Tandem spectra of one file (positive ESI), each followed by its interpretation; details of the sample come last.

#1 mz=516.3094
# Major [> 15 %]
104.1075 [C5H14NO+], 184.0737 [C5H15NO4P+]
# Minor [≤ 15 %]
86.0971 [C5H12N+], 516.3033
-> [M+H]+ of LPC 18:4, C26H46NO7P (rule-based lipid annotation). The chain is known only by its carbons and double bonds. tR 2.0 min.

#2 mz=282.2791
# Major [> 15 %]
282.2794 [C18H36NO+ precursor]
# Minor [≤ 15 %]
57.0707 [C4H9+], 71.0862 [C5H11+], 72.0815 [C4H10N+], 95.0862 [C7H11+ (loss of C11H25NO)], 97.1017 [C7H13+ (loss of C11H23NO)], 111.1174 [C8H15+ (loss of C10H21NO)], 211.2060 [C14H27O+ (loss of C4H9N)], 227.0471, 228.2326 [C14H30NO+ (loss of C4H6)]
-> Ion formula C18H36NO+; adduct and structure open. Confidence 0.99. tR 1.9 min.

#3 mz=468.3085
# Major [> 15 %]
104.1075 [C5H14NO+], 184.0737 [C5H15NO4P+]
# Minor [≤ 15 %]
86.0971 [C5H12N+], 450.2984 [C22H45NO6P+ (loss of H2O)], 468.3109 [C22H47NO7P+ precursor]
-> Level 3: LPC 14:0 | C22H46NO7P | [M+H]+. tR 2.4 min.

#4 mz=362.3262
# Major [> 15 %]
362.3266 [C20H44NO4+ precursor]
# Minor [≤ 15 %]
57.0707 [C4H9+], 58.0658 [C3H8N+], 71.0860 [C5H11+], 75.0448 [C3H7O2+], 88.0761 [C4H10NO+], 102.0918 [C5H12NO+], 120.1022 [C5H14NO2+], 132.1020 [C6H14NO2+], 318.3005
-> C20H44NO4+; most likely C20H44NO4 as [M]+. No structure assigned. Confidence 0.96. tR 2.2 min.
Ranked candidates for C20H44NO4 [M]+: CCCCCCCCCCCCOCC(O)C[N+](C)(CCO)CCO 0.30; none of these 0.70

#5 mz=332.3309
# Major [> 15 %]
91.0548 [C7H7+], 240.2688 [C16H34N+ (loss of C7H8)], 332.3315 [C23H42N+ precursor]
# Minor [≤ 15 %]
58.0659 [C3H8N+], 119.0859 [C9H11+], 292.0989
-> Benzyl-dimethyl-tetradecylammonium, CCCCCCCCCCCCCC[N+](C)(C)Cc1ccccc1 or a close isomer (C23H42N, [M]+). Confidence 0.95. tR 2.2 min.
Ranked candidates for C23H42N [M]+: Benzyl-dimethyl-tetradecylammonium, CCCCCCCCCCCCCC[N+](C)(C)Cc1ccccc1 0.95; none of these 0.05

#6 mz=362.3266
# Major [> 15 %]
362.3267 [C20H44NO4+ precursor]
# Minor [≤ 15 %]
57.0706 [C4H9+], 71.0862 [C5H11+], 75.0448 [C3H7O2+], 88.0763 [C4H10NO+], 102.0919 [C5H12NO+], 120.1022 [C5H14NO2+], 215.1905, 215.2170, 318.3015 [C18H40NO3+ (loss of C2H4O)]
-> Ion formula C20H44NO4+; adduct and structure open. Class: Organonitrogen compounds. Confidence 1.00. tR 1.8 min.

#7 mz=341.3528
# Major [> 15 %]
282.2794 [C18H36NO+ (loss of C3H9N)], 341.3531 [C21H45N2O+ precursor]
# Minor [≤ 15 %]
72.0815 [C4H10N+], 105.0704 [C8H9+]
-> C21H45N2O+; most likely C21H45N2O as [M]+. No structure assigned. Confidence 0.84. tR 1.8 min.
Ranked candidates for C21H45N2O [M]+: CCCCCCCCCCCCCC(=O)NCCCC[N+](C)(C)C (in silico) 0.18; none of these 0.82

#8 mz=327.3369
# Major [> 15 %]
268.2638 [C17H34NO+ (loss of C3H9N)], 327.3382 [C20H43N2O+ precursor]
# Minor [≤ 15 %]
72.0815 [C4H10N+], 197.1902 [C13H25O+ (loss of C7H18N2)]
-> C20H43N2O+; most likely C20H43N2O as [M]+. No structure assigned. Class: Fatty Acyls. Confidence 0.70. tR 1.9 min.
Ranked candidates for C20H43N2O [M]+: CCCCCCCCCCCCC(=O)NCCCC[N+](C)(C)C (in silico) 0.13; none of these 0.87

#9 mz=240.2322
# Major [> 15 %]
240.2324 [C15H30NO+ precursor]
# Minor [≤ 15 %]
57.0706 [C4H9+ (loss of C11H21NO)], 58.0659 [C3H8N+ (loss of C12H22O)], 71.0863 [C5H11+ (loss of C10H19NO)], 83.0862 [C6H11+ (loss of C9H19NO)], 85.1019 [C6H13+ (loss of C9H17NO)], 95.0861 [C7H11+ (loss of C8H19NO)], 109.1018 [C8H13+ (loss of C7H17NO)], 183.1746 [C12H23O+ (loss of C3H7N)]
-> Ion formula C15H30NO+; adduct and structure open. Confidence 1.00. tR 2.3 min.

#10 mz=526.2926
# Major [> 15 %]
67.0550 [C5H7+], 79.0550 [C6H7+], 81.0705 [C6H9+], 86.0971, 91.0548 [C7H7+], 93.0705 [C7H9+], 95.0861 [C7H11+], 385.2741
# Minor [≤ 15 %]
105.0705 [C8H9+], 119.0855 [C9H11+]
-> Fragments are those of a lysophosphatidylethanolamine. Mass fits LPE 22:6, C27H44NO7P, as [M+H]+. tR 2.2 min.

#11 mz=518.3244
# Major [> 15 %]
104.1075 [C5H14NO+], 184.0736 [C5H15NO4P+]
# Minor [≤ 15 %]
86.0971 [C5H12N+], 518.3251 [C26H49NO7P+ precursor]
-> LPC 18:3, C26H48NO7P, [M+H]+; lysophosphatidylcholine by its class-specific fragments. Double-bond position and branching are not determined. tR 2.3 min.

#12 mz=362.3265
# Major [> 15 %]
362.3266 [C20H44NO4+ precursor]
# Minor [≤ 15 %]
57.0706 [C4H9+], 67.0549 [C5H7+], 75.0447 [C3H7O2+], 81.0703 [C6H9+], 88.0763 [C4H10NO+], 93.0704 [C7H9+], 102.0918 [C5H12NO+], 120.1022 [C5H14NO2+], 318.3013 [C18H40NO3+ (loss of C2H4O)]
-> C20H44NO4+; most likely C20H44NO4 as [M]+. No structure assigned. Confidence 0.93. tR 2.0 min.
Ranked candidates for C20H44NO4 [M]+: CCCCCCCCCCCCOCC(O)C[N+](C)(CCO)CCO 0.30; none of these 0.70

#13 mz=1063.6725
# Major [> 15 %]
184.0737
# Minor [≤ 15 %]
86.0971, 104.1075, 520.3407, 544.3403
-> Unknown. tR 2.4 min.

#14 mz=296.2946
# Major [> 15 %]
296.2950 [C19H38NO+ precursor]
# Minor [≤ 15 %]
57.0706 [C4H9+], 71.0862 [C5H11+], 72.0815 [C4H10N+], 81.0704 [C6H9+], 95.0860 [C7H11+], 97.1016 [C7H13+ (loss of C12H25NO)], 111.1171 [C8H15+ (loss of C11H23NO)], 123.1172 [C9H15+ (loss of C10H23NO)], 242.2479
-> Ion formula C19H38NO+; adduct and structure open. Confidence 0.92. tR 2.2 min.

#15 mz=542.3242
# Major [> 15 %]
104.1075 [C5H14NO+], 184.0736 [C5H15NO4P+]
# Minor [≤ 15 %]
86.0971 [C5H12N+]
-> Level 3: LPC 20:5 | C28H48NO7P | [M+H]+. tR 2.2 min.

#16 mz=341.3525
# Major [> 15 %]
282.2795 [C18H36NO+ (loss of C3H9N)], 341.3536 [C21H45N2O+ precursor]
# Minor [≤ 15 %]
72.0815 [C4H10N+], 211.2061 [C14H27O+ (loss of C7H18N2)], 215.9448
-> C21H45N2O+; most likely C21H45N2O as [M]+. No structure assigned. Confidence 0.85. tR 2.3 min.
Ranked candidates for C21H45N2O [M]+: CCCCCCCCCCCCCC(=O)NCCCC[N+](C)(C)C (in silico) 0.18; none of these 0.82

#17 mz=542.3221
# Major [> 15 %]
86.0971 [C5H12N+], 146.9820 [C2H5NaO4P+], 184.0736, 337.2740, 483.2490 [C23H41NaO7P+ (loss of C3H9N)]
# Minor [≤ 15 %]
95.0862 [C7H11+], 104.1075 [C5H14NO+], 359.2564 [C21H36NaO3+ (loss of C5H14NO4P)], 542.3234 [C26H50NNaO7P+ precursor]
-> C26H50NNaO7P+; most likely C26H50NO7P as [M+Na]+. No structure assigned. Confidence 0.98. tR 2.4 min.

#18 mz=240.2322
# Major [> 15 %]
240.2324 [C15H30NO+ precursor]
# Minor [≤ 15 %]
57.0707 [C4H9+ (loss of C11H21NO)], 58.0659 [C3H8N+ (loss of C12H22O)], 71.0863 [C5H11+ (loss of C10H19NO)], 81.0705 [C6H9+ (loss of C9H21NO)], 85.1016 [C6H13+ (loss of C9H17NO)], 95.0861 [C7H11+ (loss of C8H19NO)], 109.1016 [C8H13+ (loss of C7H17NO)], 132.1217, 183.1747 [C12H23O+ (loss of C3H7N)]
-> Ion formula C15H30NO+; adduct and structure open. Confidence 1.00. tR 1.9 min.

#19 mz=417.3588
# Major [> 15 %]
417.3593 [C25H45N4O+ precursor]
# Minor [≤ 15 %]
72.0815 [C4H10N+], 95.0858 [C7H11+], 114.1030 [C5H12N3+], 121.1013 [C9H13+], 216.0472, 357.3255, 358.3105 [C22H38N4+•], 399.3263 [C25H41N3O+•], 400.3324
-> C25H45N4O+; most likely C25H44N4O as [M+H]+. No structure assigned. Confidence 0.89. tR 2.4 min.

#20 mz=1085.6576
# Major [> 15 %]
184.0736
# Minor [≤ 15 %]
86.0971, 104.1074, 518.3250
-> Unassigned. tR 2.2 min.

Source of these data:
Source: Danio rerio
Instrument: Thermo Q Exactive HF-X Orbitrap
Run details: time: 4 weeks; method: reversed phase C18, positive/negative switching, lipidomics; material: muscle; genotype: tango2 mutant; chromatography: Reversed phase; ACQUITY UPLC BEH C18 (100 x 2.1mm,1.7um)
Data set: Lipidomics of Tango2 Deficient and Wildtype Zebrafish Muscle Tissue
